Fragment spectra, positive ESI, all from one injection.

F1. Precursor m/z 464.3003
strong (>30%): 157.1014 [C12H13+] 159.1172 [C12H15+] 209.1306 253.1949 [C19H25+] 269.1896 [C19H25O+] 307.2413 [C23H31+] 317.2260 [C24H29+] 325.2521 [C23H33O+] 335.2374 [C24H31O+] 353.2471 [C24H33O2+]
medium (5-30%): 95.0852 [C7H11+] 109.1022 121.1009 [C9H13+] 131.0849 [C10H11+] 145.1005 [C11H13+] 147.1161 [C11H15+] 161.1319 [C12H17+] 171.1159 [C13H15+] 175.1112 [C12H15O+] 185.1321 [C14H17+] 197.1314 [C15H17+] 199.1475 [C15H19+] 211.1474 [C16H19+] 213.1640 [C16H21+] 223.1481 [C17H19+] 225.1631 [C17H21+] 229.1566 237.1640 [C18H21+] 241.1583 [C17H21O+] 251.1794 [C19H23+] 271.2063 [C19H27O+] 297.2565 [C22H33+] 308.2462 326.2568 336.2409 354.2513
Annotation?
The ion is C26H42NO6+. Class: Steroids and steroid derivatives. Elutes at 309 s.

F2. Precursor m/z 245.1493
strong (>30%): 69.0707 [C5H9+] 111.1168 [C8H15+] 139.1114 [C9H15O+]
medium (5-30%): 86.0966 [C5H12N+] 87.0191 [C2H3N2O2+] 87.0807 [C5H11O+] 97.0283 [C5H5O2+] 114.0549 [C5H8NO2+] 115.0387 [C5H7O3+] 138.1277 [C9H16N+] 140.1151 156.1380 [C9H18NO+ (loss of C2H3NO3)] 157.0609 [C6H9N2O3+ (loss of C5H12O)] 157.1224 [C9H17O2+ (loss of C2H4N2O2)]
weak (<5%): 61.0410 129.0663 [C5H9N2O2+]
Annotation?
Ion C11H21N2O4+, likely [M+H]+ of C11H20N2O4; structure open. Class: Carboxylic acids and derivatives. Elutes at 312 s.
Chance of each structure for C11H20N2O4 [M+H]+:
- 2-(carbamoylcarbamoyl)-2-ethyl-3-methylhexanoic acid, CCCC(C)C(CC)(C(=O)O)C(=O)NC(N)=O: 0.46
- CCC(CC)C(CC)(C(=O)O)C(=O)NC(N)=O (in silico): 0.03
- not listed: 0.51

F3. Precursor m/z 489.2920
strong (>30%): 139.1114 [C9H15O+] 227.1384 [C11H19N2O3+] 245.1494 [C11H21N2O4+]
medium (5-30%): 111.1168 [C8H15+] 140.1148 156.1378 [C9H18NO+] 157.1222 [C9H17O2+] 182.1171 [C10H16NO2+] 184.1327 [C10H18NO2+] 185.1169 [C10H17O3+] 199.1437 [C10H19N2O2+] 202.1433 [C10H20NO3+] 228.1408 246.1526
weak (<5%): 157.0605 [C6H9N2O3+]
What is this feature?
The ion is C22H41N4O8+. Class: Carboxylic acids and derivatives. Elutes at 315 s.

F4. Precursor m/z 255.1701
strong (>30%): 97.0283 [C5H5O2+] 157.0604 [C6H9N2O3+ (loss of C7H14)]
medium (5-30%): 86.0611 114.0548 [C5H8NO2+] 129.0648 [C5H9N2O2+] 158.0630 185.0916 [C8H13N2O3+ (loss of C5H10)]
What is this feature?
Ion C13H23N2O3+, likely [M+H]+ of C13H22N2O3; structure open. Class: Diazines. Elutes at 327 s.

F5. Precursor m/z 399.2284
strong (>30%): 108.0806 [C7H10N+] 168.1018 [C9H14NO2+] 272.1273 [C16H18NO3+] 274.1439 [C16H20NO3+]
medium (5-30%): 107.0488 [C7H7O+] 126.0902 [C7H12NO+] 150.0905 [C9H12NO+] 166.0821 167.0933 168.0680 169.1039 214.1209 215.1225 273.1279 275.1461 275.1739 [C16H23N2O2+] 293.1868 [C16H25N2O3+]
weak (<5%): 83.0874 173.1339 212.1051 233.1273 [C13H17N2O2+] 339.2116 340.2051 397.2612
Which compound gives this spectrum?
Ion C23H31N2O4+, likely [M+H]+ of C23H30N2O4; structure open. Elutes at 332 s.

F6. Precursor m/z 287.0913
strong (>30%): 147.0437 [C9H7O2+] 167.0335 [C8H7O4+]
medium (5-30%): 119.0497 [C8H7O+] 148.0468 168.0374 287.0898 [C16H15O5+ (precursor)]
Identity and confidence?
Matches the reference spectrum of Sakuranetin. Formula C16H14O5, ion [M+H]+, structure COc1cc(O)c2c(c1)OC(c1ccc(O)cc1)CC2=O. (Phenylpropanoids and polyketides > Flavonoids). Elutes at 353 s.

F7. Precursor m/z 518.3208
strong (>30%): 104.1068 [C5H14NO+] 184.0738 459.2483 [C21H41NaO7P+ (loss of C3H9N)]
medium (5-30%): 86.0962 [C5H12N+] 146.9810 [C2H5NaO4P+] 313.2744 [C19H37O3+] 314.2773 460.2502 461.2540 479.3155 515.3672 518.3226 [C24H50NNaO7P+ (precursor)]
What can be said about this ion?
[M+Na]+ of C24H50NO7P. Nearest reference: LPC 16:0; the fit is partial. Class: lysophosphatidylcholine. Elutes at 419 s.

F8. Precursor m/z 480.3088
strong (>30%): 339.2890 [C21H39O3+]
medium (5-30%): 176.9928 195.0027 251.0258 308.2957 [C20H38NO+] 309.2974 313.2745 [C19H37O3+] 340.2939 341.3053 [C21H41O3+] 477.2608 477.3636 480.3044 [C23H47NO7P+ (precursor)]
weak (<5%): 478.2845
What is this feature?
Fragments are those of a lysophosphatidylethanolamine. Mass fits LPE 18:1, C23H46NO7P, as [M+H]+. Elutes at 423 s.

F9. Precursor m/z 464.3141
strong (>30%): 292.3010 [C20H38N+]
medium (5-30%): 155.0109 [C3H8O5P+] 173.0182 293.3026 310.3098 [C20H40NO+] 311.3141 390.2845 446.3026 [C23H45NO5P+ (loss of H2O)] 464.3100 [C23H47NO6P+ (precursor)]
weak (<5%): 98.9850 [H4O4P+] 294.3055 327.2940 447.3074
Identity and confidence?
Ion C23H47NO6P+, likely [M+H]+ of C23H46NO6P; structure open. Class: Glycerophospholipids. Elutes at 432 s.
Chance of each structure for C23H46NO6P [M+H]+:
- CCCCCC=CCC=CCCCCCCCCNCCOP(=O)(O)OCC(O)CO (in silico): 0.14
- not listed: 0.86

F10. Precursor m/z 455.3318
strong (>30%): 455.3345 [C24H48NaO6+ (precursor)]
medium (5-30%): 115.0358 [C3H8NaO3+] 157.0620 357.2333
weak (<5%): 155.0132 339.2237 363.2878
Annotation?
Ion C24H48NaO6+, likely [M+Na]+ of C24H48O6; structure open. Elutes at 460 s.

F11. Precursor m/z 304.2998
strong (>30%): 304.3006 [C21H38N+ (precursor)]
medium (5-30%): 80.0497 [C5H6N+] 212.2341
weak (<5%): 91.0520
Annotation?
The ion is C21H38N+. Class: Pyridines and derivatives. Elutes at 676 s.

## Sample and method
Organism or sample type: Rattus norvegicus
Mass spectrometer: impact
This injection: material: cecal content; method: C18 reversed-phase UHPLC, positive mode, Bruker maXis Impact
Accession: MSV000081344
